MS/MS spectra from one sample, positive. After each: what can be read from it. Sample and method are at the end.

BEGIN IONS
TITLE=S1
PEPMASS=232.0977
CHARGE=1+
91.0561 1
95.0494 6 C6H7O+
103.0535 1
109.0535 1
115.0571 1
124.9944 1
129.0711 1 C10H9+
131.0491 3 C9H7O+
138.0555 8 C7H8NO2+
139.0575 1
143.0730 1
144.0811 5 C10H10N+
145.0853 3
147.0486 1
151.0635 15 C8H9NO2+•
152.0664 2
158.0960 1 C11H12N+
160.0748 2
169.0374 2
172.0786 2
174.0560 2 C10H8NO2+
175.0384 1
175.0640 6 C10H9NO2+•
186.0929 6 C12H12NO+
187.0969 2
188.0708 30 C11H10NO2+
188.1066 3 C12H14NO+
189.0771 4
190.0854 2
202.0496 2 C11H8NO3+
204.1037 7
216.0644 6
217.0741 4 C12H11NO3+•
230.0837 2
230.1209 2
232.0973 100 C13H14NO3+ precursor
END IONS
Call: Composition C13H14NO3+; not identified further. Confidence 0.99. Retention 1.5 min.

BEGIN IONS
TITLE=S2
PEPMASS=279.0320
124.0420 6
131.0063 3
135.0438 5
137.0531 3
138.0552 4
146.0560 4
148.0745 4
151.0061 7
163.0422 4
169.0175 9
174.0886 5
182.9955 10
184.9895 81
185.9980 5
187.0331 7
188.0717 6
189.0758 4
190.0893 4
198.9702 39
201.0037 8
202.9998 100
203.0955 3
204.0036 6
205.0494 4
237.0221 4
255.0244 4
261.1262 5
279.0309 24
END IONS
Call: No annotation. Retention 0.9 min.

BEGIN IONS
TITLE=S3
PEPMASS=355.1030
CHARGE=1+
117.0340 5 C8H5O+
135.0443 19 C8H7O2+
145.0286 14 C9H5O2+
163.0393 100
164.0428 8
END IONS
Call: [M+H]+, C16H18O9, O=C(C=Cc1ccc(O)c(O)c1)OC1CC(O)(C(=O)O)CC(O)C1O, Chlorogenic Acid [level 2] Could also be Cryptochlorogenic acid (O=C(C=Cc1ccc(O)c(O)c1)OC1C(O)CC(O)(C(=O)O)CC1O). Belongs to Organic oxygen compounds / Organooxygen compounds. Retention 1.5 min.

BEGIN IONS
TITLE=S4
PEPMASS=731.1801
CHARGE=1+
163.0398 39
164.0417 5
215.0541 6 C7H12NaO6+
345.0464 2
359.0753 4
374.0788 5
377.0849 100 C16H18NaO9+
378.0895 19
379.0948 8
393.0517 2
409.0204 3
411.0689 3
429.0715 3
567.1025 3
585.1161 4
END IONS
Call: Composition C32H36NaO18+; not identified further. Class: Organooxygen compounds. Confidence 1.00. Retention 1.6 min.

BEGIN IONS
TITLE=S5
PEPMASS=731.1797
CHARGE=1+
135.0441 3
145.0293 2
163.0394 45
164.0427 5
185.0218 8 C9H6NaO3+
197.0428 4
215.0524 13 C7H12NaO6+
359.0742 6 C16H16NaO8+
377.0847 100 C16H18NaO9+
378.0888 21
379.0937 5
409.0215 3
429.0708 4
END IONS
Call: Composition C32H36NaO18+; not identified further. Class: Organooxygen compounds. Confidence 1.00. Retention 0.9 min.

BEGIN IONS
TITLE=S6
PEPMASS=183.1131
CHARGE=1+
72.9389 4
80.0512 7
82.0651 3
94.0679 4
95.0606 4 C5H7N2+
96.0687 7
107.0612 23 C6H7N2+
108.0693 75 C6H8N2+•
109.0491 4
109.0765 89 C6H9N2+
110.0807 4
111.0483 3
119.0606 4
120.0797 4
121.0765 51 C7H9N2+
122.0830 28
123.0928 6 C7H11N2+
124.0492 12
125.0717 6 C6H9N2O+
131.0625 21
132.0682 100 C8H8N2+•
133.0742 21
135.0911 18 C8H11N2+
136.0992 4
136.9529 4
137.1098 10
138.0576 4
139.0758 3
140.0717 3
145.0765 28
146.0820 8
147.0911 60 C9H11N2+
148.0934 9
165.1033 23 C9H13N2O+
181.0724 5
183.1103 5
END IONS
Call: Likely formula C9H14N2O2 ([M+H]+, ion C9H15N2O2+). Class: Diazines. Confidence 0.98. Retention 0.9 min.

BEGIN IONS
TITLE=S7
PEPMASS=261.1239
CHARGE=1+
70.0661 9 C4H8N+ pyrrolinium (proline/pyrrolidine immonium)
91.0554 9 C7H7+ benzyl/tropylium
98.0617 10
107.0500 100 C7H7O+ hydroxybenzyl
108.0519 5
113.0714 12 C5H9N2O+
119.0487 9 C8H7O+
127.0824 5
136.0769 82 C8H10NO+ tyrosine immonium
137.0767 5
138.0668 4
147.0438 9 C9H7O2+
148.9867 5
153.0657 14 C7H9N2O2+
154.0734 47 C7H10N2O2+•
155.0824 29 C7H11N2O2+
156.0888 4
160.0737 6
188.1059 4
189.0812 5
189.1105 7
198.9695 4
214.0857 6
216.9785 5
233.1282 5 C13H17N2O2+
259.1126 5
261.1244 18 C14H17N2O3+ precursor
END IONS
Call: [M+H]+ of cyclo(tyrosyl-prolyl) (C14H16N2O3); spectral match. O=C1C(Cc2ccc(O)cc2)N=C(O)C2CCCN12. Belongs to Organic acids and derivatives > Carboxylic acids and derivatives. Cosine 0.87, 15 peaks. Retention 1.4 min.

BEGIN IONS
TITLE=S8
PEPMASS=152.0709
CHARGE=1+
72.9382 2
80.0515 4
108.0458 5
109.0519 4
110.0612 26 C6H8NO+
124.0776 4
126.0550 17 C6H8NO2+
134.0603 100 C8H8NO+
135.0634 9
137.0836 3
152.0694 14 C8H10NO2+ precursor
END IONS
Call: Likely formula C8H9NO2 ([M+H]+, ion C8H10NO2+). Confidence 0.98. Retention 0.9 min.

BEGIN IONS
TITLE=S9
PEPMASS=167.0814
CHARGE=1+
84.9603 9
91.0552 7 C7H7+
107.0608 8 C6H7N2+
108.0686 27 C6H8N2+•
121.0770 100 C7H9N2+
122.0842 51 C7H10N2+•
123.0867 8
167.0820 11 C8H11N2O2+ precursor
END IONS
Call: Composition C8H11N2O2+; not identified further. Confidence 1.00. Retention 1.4 min.

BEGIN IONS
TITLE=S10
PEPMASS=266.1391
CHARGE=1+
117.0344 6 C8H5O+
135.0443 17 C8H7O2+
145.0282 16 C9H5O2+
163.0395 100
164.0432 8
207.0655 87 C11H11O4+
208.0690 9
END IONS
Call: [M]+, C14H20NO4, C[N+](C)(C)CCOC(=O)C=Cc1ccc(O)c(O)c1, Caffeoylcholine [level 2]. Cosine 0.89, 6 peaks. Retention 1.1 min.

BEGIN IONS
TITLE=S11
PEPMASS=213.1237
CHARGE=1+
80.0503 4
94.0659 4 C6H8N+
95.0603 4 C5H7N2+
107.0608 15 C6H7N2+
108.0685 13 C6H8N2+•
109.0757 4 C6H9N2+
110.0843 4
119.0586 4
120.0689 12 C7H8N2+•
121.0763 16 C7H9N2+
122.0847 47 C7H10N2+•
123.0920 100 C7H11N2+
124.0955 9
132.0699 10
133.0767 14 C8H9N2+
134.0846 40 C8H10N2+•
135.0919 89 C8H11N2+
136.0972 10
139.0853 9
144.0693 7
145.0793 3
147.0916 56 C9H11N2+
148.0990 10 C9H12N2+•
149.1077 92 C9H13N2+
150.1108 7
151.0870 21 C8H11N2O+
152.0933 4
159.0929 13 C10H11N2+
165.1009 10
169.0159 3
177.1018 54 C10H13N2O+
178.1036 6
187.0264 3
195.1139 10 C10H15N2O2+
201.0803 6
213.1233 11 C10H17N2O3+ precursor
END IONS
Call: Likely formula C10H16N2O3 ([M+H]+, ion C10H17N2O3+). Class: Diazines. Confidence 0.98. Retention 1.0 min.
Ranked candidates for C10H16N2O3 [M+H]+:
  4-(5,6-dimethylpyrazin-2-yl)butane-1,2,3-triol, Cc1ncc(CC(O)C(O)CO)nc1C (0.13)
  Cc1cnc(C)c(CC(O)C(O)CO)n1 (in silico) (0.06)
  Cc1cnc(CC(O)C(O)CO)c(C)n1 (in silico) (0.03)
  none of these (0.78)

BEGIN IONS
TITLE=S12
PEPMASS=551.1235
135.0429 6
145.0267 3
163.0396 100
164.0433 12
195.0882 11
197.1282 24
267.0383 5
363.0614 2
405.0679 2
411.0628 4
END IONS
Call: No annotation. Retention 1.6 min.

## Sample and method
Source given for the study: food metagenome
Mass spectrometer: maXis
Preparation in this study: Ethanol extraction (FoodOmics protocol); C18 reversed-phase UHPLC; Bruker maXis Impact qTOF, positive polarity, MS and MS/MS.
Sample metadata: material: coffee; extract: ethanol; method: C18 reversed-phase UHPLC, maXis Impact, positive mode
Study: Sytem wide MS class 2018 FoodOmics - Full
